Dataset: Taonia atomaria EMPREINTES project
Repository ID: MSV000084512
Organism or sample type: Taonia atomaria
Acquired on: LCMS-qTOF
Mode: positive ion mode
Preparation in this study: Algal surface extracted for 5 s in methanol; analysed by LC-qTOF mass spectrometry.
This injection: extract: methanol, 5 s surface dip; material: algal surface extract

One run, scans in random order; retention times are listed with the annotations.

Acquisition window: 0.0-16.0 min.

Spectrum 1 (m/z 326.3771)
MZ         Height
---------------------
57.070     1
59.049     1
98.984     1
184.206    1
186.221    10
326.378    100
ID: Composition C22H48N+; not identified further. Likely class: Organonitrogen compounds. Confidence 1.00. tR 14.27 min.
Peak formulas, by exact mass: m/z 326.378 C22H48N+ precursor; m/z 186.221 C12H28N+ (C10H20 lost); m/z 184.206 C12H26N+ (C10H22 lost); m/z 57.070 C4H9+

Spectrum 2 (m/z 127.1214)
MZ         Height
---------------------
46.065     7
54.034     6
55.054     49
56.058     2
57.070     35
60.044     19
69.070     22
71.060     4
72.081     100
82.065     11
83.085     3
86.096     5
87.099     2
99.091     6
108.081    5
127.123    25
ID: C7H15N2+; most likely C7H14N2 as [M+H]+. No structure assigned. Confidence 0.91. tR 12.76 min.
Peak formulas, by exact mass: m/z 127.123 C7H15N2+ precursor; m/z 99.091 C5H11N2+ (C2H4 lost); m/z 86.096 C5H12N+ (C2H3N lost); m/z 82.065 C5H8N+ (C2H7N lost); m/z 72.081 C4H10N+ (C3H5N lost); m/z 71.060 C3H7N2+ (C4H8 lost); m/z 69.070 C5H9+ (C2H6N2 lost); m/z 57.070 C4H9+ (C3H6N2 lost); m/z 55.054 C4H7+ (C3H8N2 lost); m/z 54.034 C3H4N+ (C4H11N lost); m/z 46.065 C2H8N+ (C5H7N lost)

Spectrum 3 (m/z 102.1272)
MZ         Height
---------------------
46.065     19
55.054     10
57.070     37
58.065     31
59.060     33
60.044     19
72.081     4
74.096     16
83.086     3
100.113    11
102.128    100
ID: C6H16N+; most likely C6H15N as [M+H]+. No structure assigned. Likely class: Organonitrogen compounds. Confidence 0.96. tR 12.74 min.
Peak formulas, by exact mass: m/z 102.128 C6H16N+ precursor; m/z 74.096 C4H12N+ (C2H4 lost); m/z 72.081 C4H10N+ (C2H6 lost); m/z 58.065 C3H8N+ (C3H8 lost); m/z 57.070 C4H9+ (C2H7N lost); m/z 55.054 C4H7+ (C2H9N lost); m/z 46.065 C2H8N+ (C4H8 lost)
Structure candidates for C6H15N [M+H]+, most likely first: N,N-dimethylbutylamine, CCCCN(C)C, p=0.33; Triethylamine, CCN(CC)CC, p=0.11; hexylamine, CCCCCCN, p=0.04; not listed, p=0.52

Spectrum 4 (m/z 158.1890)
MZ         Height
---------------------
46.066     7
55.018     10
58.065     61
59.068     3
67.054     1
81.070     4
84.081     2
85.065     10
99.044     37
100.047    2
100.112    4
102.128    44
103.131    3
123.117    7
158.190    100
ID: Composition C10H24N+; not identified further. Likely class: Organonitrogen compounds. Confidence 1.00. tR 12.32 min.
Peak formulas, by exact mass: m/z 158.190 C10H24N+ precursor; m/z 102.128 C6H16N+ (C4H8 lost); m/z 100.112 C6H14N+ (C4H10 lost); m/z 58.065 C3H8N+ (C7H16 lost); m/z 46.066 C2H8N+ (C8H16 lost)
Structure candidates, most likely first: dibutyl(dimethyl)azanium, CCCC[N+](C)(C)CCCC as [M]+, p=0.30; N-butyl-N-ethylbutan-1-amine, CCCCN(CC)CCCC as [M+H]+, p=0.05; not listed, p=0.65

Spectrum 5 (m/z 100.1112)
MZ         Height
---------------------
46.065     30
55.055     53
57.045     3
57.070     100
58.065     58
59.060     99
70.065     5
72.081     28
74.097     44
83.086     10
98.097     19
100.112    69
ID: C6H14N+; most likely C6H13N as [M+H]+. No structure assigned. Confidence 0.97. tR 14.77 min.
Peak formulas, by exact mass: m/z 100.112 C6H14N+ precursor; m/z 83.086 C6H11+ (NH3 lost); m/z 74.097 C4H12N+ (C2H2 lost); m/z 72.081 C4H10N+ (C2H4 lost); m/z 70.065 C4H8N+ (C2H6 lost); m/z 58.065 C3H8N+ (C3H6 lost); m/z 57.070 C4H9+ (C2H5N lost); m/z 55.055 C4H7+ (C2H7N lost); m/z 46.065 C2H8N+ (C4H6 lost)

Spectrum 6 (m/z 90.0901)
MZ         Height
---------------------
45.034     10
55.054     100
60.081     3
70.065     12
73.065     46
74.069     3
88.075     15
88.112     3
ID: Composition C4H12NO+; not identified further. Confidence 1.00. tR 15.67 min.
Peak formulas, by exact mass: m/z 73.065 C4H9O+ (NH3 lost); m/z 55.054 C4H7+ (H2O + NH3 lost); m/z 45.034 C2H5O+ (C2H7N lost)
